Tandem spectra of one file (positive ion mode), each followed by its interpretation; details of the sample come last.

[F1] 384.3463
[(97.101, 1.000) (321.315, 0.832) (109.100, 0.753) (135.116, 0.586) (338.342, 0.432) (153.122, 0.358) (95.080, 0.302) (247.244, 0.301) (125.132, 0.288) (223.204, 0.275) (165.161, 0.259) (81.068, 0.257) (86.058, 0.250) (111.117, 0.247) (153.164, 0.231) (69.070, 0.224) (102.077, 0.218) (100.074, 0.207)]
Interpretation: Composition C23H46NO3+; not identified further. It comes off at 2.3 min.
Peak assignments: 69.070 = C5H9+; 97.101 = C7H13+; 109.100 = C8H13+; 111.117 = C8H15+; 125.132 = C9H17+; 135.116 = C10H15+; 153.164 = C11H21+; 321.315 = C22H41O+ (loss of CH5NO2); 338.342 = C22H44NO+ (loss of CH2O2)

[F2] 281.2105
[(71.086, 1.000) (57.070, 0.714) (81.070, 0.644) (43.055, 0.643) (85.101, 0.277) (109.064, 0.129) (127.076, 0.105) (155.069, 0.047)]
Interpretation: Composition C17H29O3+; not identified further. It comes off at 2.4 min.
Peak assignments: 43.055 = C3H7+; 57.070 = C4H9+; 71.086 = C5H11+; 81.070 = C6H9+; 85.101 = C6H13+ (loss of C11H16O3); 109.064 = C7H9O+ (loss of C10H20O2); 127.076 = C7H11O2+ (loss of C10H18O)

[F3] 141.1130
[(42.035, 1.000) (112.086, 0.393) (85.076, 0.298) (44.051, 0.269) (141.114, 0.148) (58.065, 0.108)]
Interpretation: Level 2: Methenamine | C6H12N4 | [M+H]+ | N12CN3CN(C1)CN(C2)C3. Class: Triazinanes. It comes off at 2.5 min.
Peak assignments: 42.035 = C2H4N+ (loss of C4H9N3); 44.051 = C2H6N+ (loss of C4H7N3); 58.065 = C3H8N+ (loss of C3H5N3); 85.076 = C4H9N2+ (loss of C2H4N2); 112.086 = C5H10N3+ (loss of CH3N); 141.114 = C6H13N4+ (precursor)

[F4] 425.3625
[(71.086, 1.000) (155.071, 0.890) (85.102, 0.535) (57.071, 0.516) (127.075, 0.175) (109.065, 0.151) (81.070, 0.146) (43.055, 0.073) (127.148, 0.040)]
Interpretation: Level 2: DINCH | C26H48O4 | [M+H]+ | CC(C)CCCCCCOC(=O)C1CCCCC1C(=O)OCCCCCCC(C)C. It comes off at 2.5 min.
Peak assignments: 57.071 = C4H9+ (piece *CC(C)C); 71.086 = C5H11+ (piece *CCC(C)C); 81.070 = C6H9+; 85.102 = C6H13+ (piece *CCCC(C)C); 109.065 = C7H9O+; 127.075 = C7H11O2+; 127.148 = C9H19+ (piece *CCCCCCC(C)C); 155.071 = C8H11O3+

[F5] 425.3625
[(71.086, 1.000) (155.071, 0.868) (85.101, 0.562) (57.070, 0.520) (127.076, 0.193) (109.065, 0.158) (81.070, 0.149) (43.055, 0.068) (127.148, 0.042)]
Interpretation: [M+H]+ of DINCH (C26H48O4); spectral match. CC(C)CCCCCCOC(=O)C1CCCCC1C(=O)OCCCCCCC(C)C. It comes off at 2.5 min.
Peak assignments: 57.070 = C4H9+ (piece *CC(C)C); 71.086 = C5H11+ (piece *CCC(C)C); 81.070 = C6H9+; 85.101 = C6H13+ (piece *CCCC(C)C); 109.065 = C7H9O+; 127.076 = C7H11O2+; 127.148 = C9H19+ (piece *CCCCCCC(C)C); 155.071 = C8H11O3+

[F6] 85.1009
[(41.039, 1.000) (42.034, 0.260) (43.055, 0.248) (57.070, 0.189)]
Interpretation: Composition C6H13+; not identified further. It comes off at 2.6 min.
Candidates for C6H12 [M+H]+, with the chance of each: 0.15 4-Methyl-1-pentene, C=CCC(C)C; 0.85 other
Peak assignments: 41.039 = C3H5+ (loss of C3H8); 43.055 = C3H7+ (loss of C3H6); 57.070 = C4H9+ (loss of C2H4)

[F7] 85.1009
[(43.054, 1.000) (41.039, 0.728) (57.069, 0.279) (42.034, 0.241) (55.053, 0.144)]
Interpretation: Composition C6H13+; not identified further. It comes off at 2.6 min.
Peak assignments: 41.039 = C3H5+ (loss of C3H8); 43.054 = C3H7+ (loss of C3H6)

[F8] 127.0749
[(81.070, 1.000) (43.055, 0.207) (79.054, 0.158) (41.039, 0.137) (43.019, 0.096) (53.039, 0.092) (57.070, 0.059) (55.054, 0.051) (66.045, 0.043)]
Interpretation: Composition C7H11O2+; not identified further. It comes off at 2.7 min.
Peak assignments: 41.039 = C3H5+ (loss of C4H6O2); 43.019 = C2H3O+ (loss of C5H8O); 43.055 = C3H7+ (loss of C4H4O2); 53.039 = C4H5+ (loss of C3H6O2); 55.054 = C4H7+ (loss of C3H4O2); 57.070 = C4H9+ (loss of C3H2O2); 79.054 = C6H7+ (loss of CH4O2); 81.070 = C6H9+ (loss of CH2O2)

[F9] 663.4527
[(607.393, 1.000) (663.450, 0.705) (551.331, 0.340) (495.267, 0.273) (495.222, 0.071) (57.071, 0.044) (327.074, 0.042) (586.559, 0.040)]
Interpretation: [M+H]+ of C42H63O4P. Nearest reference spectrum Tris(2,4-di-tert-butylphenyl)phosphate, CC(C)(C)c1ccc(OP(=O)(Oc2ccc(C(C)(C)C)cc2C(C)(C)C)Oc2ccc(C(C)(C)C)cc2C(C)(C)C)c(C(C)(C)C)c1; the fit is partial, so an isomer is as likely. (Organic acids and derivatives > Organic phosphoric acids and derivatives). It comes off at 2.7 min.
Peak assignments: 495.267 = C30H40O4P+ (loss of C12H24); 551.331 = C34H48O4P+ (loss of C8H16); 607.393 = C38H56O4P+ (loss of C4H8); 663.450 = C42H64O4P+ (precursor)

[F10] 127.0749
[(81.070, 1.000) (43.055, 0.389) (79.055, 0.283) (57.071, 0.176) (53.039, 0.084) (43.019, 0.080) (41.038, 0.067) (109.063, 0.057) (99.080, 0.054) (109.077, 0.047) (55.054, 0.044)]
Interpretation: Composition C7H11O2+; not identified further. It comes off at 2.8 min.
Peak assignments: 41.038 = C3H5+ (loss of C4H6O2); 43.019 = C2H3O+ (loss of C5H8O); 43.055 = C3H7+ (loss of C4H4O2); 53.039 = C4H5+ (loss of C3H6O2); 55.054 = C4H7+ (loss of C3H4O2); 57.071 = C4H9+ (loss of C3H2O2); 79.055 = C6H7+ (loss of CH4O2); 81.070 = C6H9+ (loss of CH2O2); 99.080 = C6H11O+ (loss of CO)

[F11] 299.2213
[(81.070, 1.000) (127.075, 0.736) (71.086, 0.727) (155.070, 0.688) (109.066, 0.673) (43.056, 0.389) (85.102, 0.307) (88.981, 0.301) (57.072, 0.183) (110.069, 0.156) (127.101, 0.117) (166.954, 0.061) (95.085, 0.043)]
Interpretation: Likely formula C17H30O4 ([M+H]+, ion C17H31O4+). It comes off at 2.8 min.
Candidates for C17H30O4 [M+H]+, with the chance of each: 0.07 2-(7-methyloctoxycarbonyl)cyclohexane-1-carboxylic acid, CC(C)CCCCCCOC(=O)C1CCCCC1C(=O)O (in silico); 0.05 Mono-isononyl-cyclohexane-1,2-dicarboxylate, CCCCC(C)CCCOC(=O)C1CCCCC1C(=O)O; 0.88 other
Peak assignments: 71.086 = C5H11+; 81.070 = C6H9+; 85.102 = C6H13+; 95.085 = C7H11+; 109.066 = C7H9O+ (loss of C10H22O3); 127.075 = C7H11O2+ (loss of C10H20O2); 155.070 = C8H11O3+ (loss of C9H20O)

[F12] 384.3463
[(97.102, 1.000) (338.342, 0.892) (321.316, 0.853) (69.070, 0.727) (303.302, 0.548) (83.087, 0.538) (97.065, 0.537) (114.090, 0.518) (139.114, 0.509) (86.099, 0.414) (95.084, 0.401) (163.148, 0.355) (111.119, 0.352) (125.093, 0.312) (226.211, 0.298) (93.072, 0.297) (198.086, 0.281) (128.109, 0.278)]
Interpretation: Likely formula C23H45NO3 ([M+H]+, ion C23H46NO3+). It comes off at 2.9 min.
Candidates for C23H45NO3 [M+H]+, with the chance of each: 0.19 23-amino-23-oxotricosanoic acid, NC(=O)CCCCCCCCCCCCCCCCCCCCCC(=O)O; 0.81 other
Peak assignments: 69.070 = C5H9+; 83.087 = C6H11+; 95.084 = C7H11+; 97.065 = C6H9O+; 97.102 = C7H13+; 114.090 = C6H12NO+; 163.148 = C12H19+; 321.316 = C22H41O+ (loss of CH5NO2); 338.342 = C22H44NO+ (loss of CH2O2)

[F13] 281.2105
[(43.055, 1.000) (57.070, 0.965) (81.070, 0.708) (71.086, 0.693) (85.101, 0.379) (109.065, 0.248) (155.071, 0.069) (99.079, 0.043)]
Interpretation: Composition C17H29O3+; not identified further. It comes off at 3.0 min.
Peak assignments: 43.055 = C3H7+; 57.070 = C4H9+; 71.086 = C5H11+; 81.070 = C6H9+; 85.101 = C6H13+ (loss of C11H16O3); 109.065 = C7H9O+ (loss of C10H20O2); 155.071 = C8H11O3+ (loss of C9H18)

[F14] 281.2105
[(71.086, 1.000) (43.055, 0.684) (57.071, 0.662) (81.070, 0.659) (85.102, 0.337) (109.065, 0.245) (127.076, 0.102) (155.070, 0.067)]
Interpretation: Composition C17H29O3+; not identified further. It comes off at 3.0 min.
Peak assignments: 43.055 = C3H7+; 57.071 = C4H9+; 71.086 = C5H11+; 81.070 = C6H9+; 85.102 = C6H13+ (loss of C11H16O3); 109.065 = C7H9O+ (loss of C10H20O2); 127.076 = C7H11O2+ (loss of C10H18O); 155.070 = C8H11O3+ (loss of C9H18)

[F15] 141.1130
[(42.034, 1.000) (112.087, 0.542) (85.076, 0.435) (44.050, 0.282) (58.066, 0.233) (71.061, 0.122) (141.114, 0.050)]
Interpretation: Neutral formula C6H12N4 ([M+H]+); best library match Methenamine, SMILES C1N2CN3CN1CN(C2)C3. Compound class: Organoheterocyclic compounds > Triazinanes. It comes off at 3.0 min.
Peak assignments: 42.034 = C2H4N+ (loss of C4H9N3); 44.050 = C2H6N+ (loss of C4H7N3); 58.066 = C3H8N+ (loss of C3H5N3); 71.061 = C3H7N2+ (loss of C3H6N2); 85.076 = C4H9N2+ (loss of C2H4N2); 112.087 = C5H10N3+ (loss of CH3N); 141.114 = C6H13N4+ (precursor)

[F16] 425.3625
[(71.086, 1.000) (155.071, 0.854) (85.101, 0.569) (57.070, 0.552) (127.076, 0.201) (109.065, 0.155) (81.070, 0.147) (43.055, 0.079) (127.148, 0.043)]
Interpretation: [M+H]+, C26H48O4, CC(C)CCCCCCOC(=O)C1CCCCC1C(=O)OCCCCCCC(C)C, DINCH [level 2]. It comes off at 3.0 min.
Peak assignments: 57.070 = C4H9+ (piece *CC(C)C); 71.086 = C5H11+ (piece *CCC(C)C); 81.070 = C6H9+; 85.101 = C6H13+ (piece *CCCC(C)C); 109.065 = C7H9O+; 127.076 = C7H11O2+; 127.148 = C9H19+ (piece *CCCCCCC(C)C); 155.071 = C8H11O3+

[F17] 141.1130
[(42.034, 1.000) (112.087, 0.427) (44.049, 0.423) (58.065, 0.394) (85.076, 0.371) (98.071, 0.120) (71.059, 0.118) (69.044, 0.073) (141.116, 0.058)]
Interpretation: C6H12N4, seen as [M+H]+. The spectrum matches Methenamine, C1N2CN3CN(C2)CN1C3 (MSI level 2). (Organoheterocyclic compounds / Triazinanes). It comes off at 3.1 min.
Peak assignments: 42.034 = C2H4N+ (loss of C4H9N3); 44.049 = C2H6N+ (loss of C4H7N3); 58.065 = C3H8N+ (loss of C3H5N3); 69.044 = C3H5N2+ (loss of C3H8N2); 85.076 = C4H9N2+ (loss of C2H4N2); 98.071 = C4H8N3+ (loss of C2H5N); 112.087 = C5H10N3+ (loss of CH3N)

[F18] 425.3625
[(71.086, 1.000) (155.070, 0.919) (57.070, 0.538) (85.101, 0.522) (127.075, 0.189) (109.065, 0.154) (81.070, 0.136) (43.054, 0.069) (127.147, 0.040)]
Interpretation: Neutral formula C26H48O4 ([M+H]+); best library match DINCH, SMILES CC(C)CCCCCCOC(=O)C1CCCCC1C(=O)OCCCCCCC(C)C. It comes off at 3.1 min.
Peak assignments: 57.070 = C4H9+ (piece *CC(C)C); 71.086 = C5H11+ (piece *CCC(C)C); 81.070 = C6H9+; 85.101 = C6H13+ (piece *CCCC(C)C); 109.065 = C7H9O+; 127.075 = C7H11O2+; 127.147 = C9H19+ (piece *CCCCCCC(C)C); 155.070 = C8H11O3+

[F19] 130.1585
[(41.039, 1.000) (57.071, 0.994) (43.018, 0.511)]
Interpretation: Composition C8H20N+; not identified further. Likely class: Organonitrogen compounds. It comes off at 3.1 min.
Peak assignments: 41.039 = C3H5+ (loss of C5H15N); 57.071 = C4H9+ (loss of C4H11N)

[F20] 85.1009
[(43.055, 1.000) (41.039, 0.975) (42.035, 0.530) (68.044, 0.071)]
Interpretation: Composition C6H13+; not identified further. It comes off at 3.2 min.
Peak assignments: 41.039 = C3H5+ (loss of C3H8); 43.055 = C3H7+ (loss of C3H6)

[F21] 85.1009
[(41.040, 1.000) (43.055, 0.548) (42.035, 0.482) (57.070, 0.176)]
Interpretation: Composition C6H13+; not identified further. It comes off at 3.2 min.
Peak assignments: 41.040 = C3H5+ (loss of C3H8); 43.055 = C3H7+ (loss of C3H6); 57.070 = C4H9+ (loss of C2H4)

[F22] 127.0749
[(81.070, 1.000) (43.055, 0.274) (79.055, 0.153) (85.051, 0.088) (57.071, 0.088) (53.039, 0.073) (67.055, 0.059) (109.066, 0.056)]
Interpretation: Composition C7H11O2+; not identified further. It comes off at 3.3 min.
Peak assignments: 43.055 = C3H7+ (loss of C4H4O2); 53.039 = C4H5+ (loss of C3H6O2); 57.071 = C4H9+ (loss of C3H2O2); 79.055 = C6H7+ (loss of CH4O2); 81.070 = C6H9+ (loss of CH2O2)

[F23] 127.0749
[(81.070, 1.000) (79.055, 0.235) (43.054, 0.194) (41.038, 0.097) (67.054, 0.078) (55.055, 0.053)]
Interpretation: Composition C7H11O2+; not identified further. It comes off at 3.3 min.
Peak assignments: 41.038 = C3H5+ (loss of C4H6O2); 43.054 = C3H7+ (loss of C4H4O2); 55.055 = C4H7+ (loss of C3H4O2); 67.054 = C5H7+ (loss of C2H4O2); 79.055 = C6H7+ (loss of CH4O2); 81.070 = C6H9+ (loss of CH2O2)

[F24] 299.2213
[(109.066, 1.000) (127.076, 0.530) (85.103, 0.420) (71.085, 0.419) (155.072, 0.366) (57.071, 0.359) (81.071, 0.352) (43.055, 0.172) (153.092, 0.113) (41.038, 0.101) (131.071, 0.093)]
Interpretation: Likely formula C17H30O4 ([M+H]+, ion C17H31O4+). It comes off at 3.4 min.
Candidates for C17H30O4 [M+H]+, with the chance of each: 0.07 2-(7-methyloctoxycarbonyl)cyclohexane-1-carboxylic acid, CC(C)CCCCCCOC(=O)C1CCCCC1C(=O)O (in silico); 0.05 Mono-isononyl-cyclohexane-1,2-dicarboxylate, CCCCC(C)CCCOC(=O)C1CCCCC1C(=O)O; 0.88 other
Peak assignments: 41.038 = C3H5+; 43.055 = C3H7+; 57.071 = C4H9+; 71.085 = C5H11+; 109.066 = C7H9O+ (loss of C10H22O3); 127.076 = C7H11O2+ (loss of C10H20O2); 131.071 = C6H11O3+ (loss of C11H20O); 153.092 = C9H13O2+ (loss of C8H18O2)

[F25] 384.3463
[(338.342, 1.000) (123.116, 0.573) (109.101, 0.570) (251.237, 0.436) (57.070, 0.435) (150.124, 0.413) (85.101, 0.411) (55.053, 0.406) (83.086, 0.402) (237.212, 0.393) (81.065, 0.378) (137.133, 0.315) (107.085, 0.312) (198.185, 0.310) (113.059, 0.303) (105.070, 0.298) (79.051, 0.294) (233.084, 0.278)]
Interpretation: Likely formula C23H45NO3 ([M+H]+, ion C23H46NO3+). It comes off at 3.4 min.
Peak assignments: 55.053 = C4H7+; 57.070 = C4H9+; 83.086 = C6H11+; 85.101 = C6H13+; 105.070 = C8H9+; 107.085 = C8H11+; 109.101 = C8H13+; 113.059 = C6H9O2+; 123.116 = C9H15+; 137.133 = C10H17+; 198.185 = C12H24NO+ (loss of C11H22O2); 251.237 = C17H31O+ (loss of C6H15NO2); 338.342 = C22H44NO+ (loss of CH2O2)

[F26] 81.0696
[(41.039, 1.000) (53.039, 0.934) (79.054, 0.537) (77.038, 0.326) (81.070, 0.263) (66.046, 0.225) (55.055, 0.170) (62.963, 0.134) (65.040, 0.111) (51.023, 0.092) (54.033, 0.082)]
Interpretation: Ion formula probably C6H9+. May be an in-source fragment. Co-elutes with F24, which gives this ion as a fragment: possibly formed in the source. It comes off at 3.5 min.
Peak assignments: 41.039 = C3H5+ (loss of C3H4); 51.023 = C4H3+ (loss of C2H6); 53.039 = C4H5+ (loss of C2H4); 55.055 = C4H7+ (loss of C2H2); 65.040 = C5H5+ (loss of CH4); 81.070 = C6H9+ (precursor)

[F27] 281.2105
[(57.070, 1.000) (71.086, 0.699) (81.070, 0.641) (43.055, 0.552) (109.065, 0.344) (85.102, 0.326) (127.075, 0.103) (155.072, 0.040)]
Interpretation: Composition C17H29O3+; not identified further. It comes off at 3.5 min.
Peak assignments: 43.055 = C3H7+; 57.070 = C4H9+; 71.086 = C5H11+; 81.070 = C6H9+; 85.102 = C6H13+ (loss of C11H16O3); 109.065 = C7H9O+ (loss of C10H20O2); 127.075 = C7H11O2+ (loss of C10H18O)

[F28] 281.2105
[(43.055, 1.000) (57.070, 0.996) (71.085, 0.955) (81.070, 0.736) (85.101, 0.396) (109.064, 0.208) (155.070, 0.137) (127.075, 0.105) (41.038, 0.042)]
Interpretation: Composition C17H29O3+; not identified further. It comes off at 3.6 min.
Peak assignments: 41.038 = C3H5+; 43.055 = C3H7+; 57.070 = C4H9+; 71.085 = C5H11+; 81.070 = C6H9+; 85.101 = C6H13+ (loss of C11H16O3); 109.064 = C7H9O+ (loss of C10H20O2); 127.075 = C7H11O2+ (loss of C10H18O); 155.070 = C8H11O3+ (loss of C9H18)

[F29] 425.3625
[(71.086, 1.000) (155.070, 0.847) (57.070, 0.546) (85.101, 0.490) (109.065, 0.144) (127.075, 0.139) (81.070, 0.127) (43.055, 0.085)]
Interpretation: Level 2: DINCH | C26H48O4 | [M+H]+ | CC(C)CCCCCCOC(=O)C1CCCCC1C(=O)OCCCCCCC(C)C. It comes off at 3.6 min.
Peak assignments: 57.070 = C4H9+ (piece *CC(C)C); 71.086 = C5H11+ (piece *CCC(C)C); 81.070 = C6H9+; 85.101 = C6H13+ (piece *CCCC(C)C); 109.065 = C7H9O+; 127.075 = C7H11O2+; 155.070 = C8H11O3+

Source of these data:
Species: Homo sapiens
MS platform: 6545 Q-TOF LC/MS
This injection: blank injection
Study: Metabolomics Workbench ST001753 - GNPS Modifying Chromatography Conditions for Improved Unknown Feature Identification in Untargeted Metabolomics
Keywords: GNPS
Accession: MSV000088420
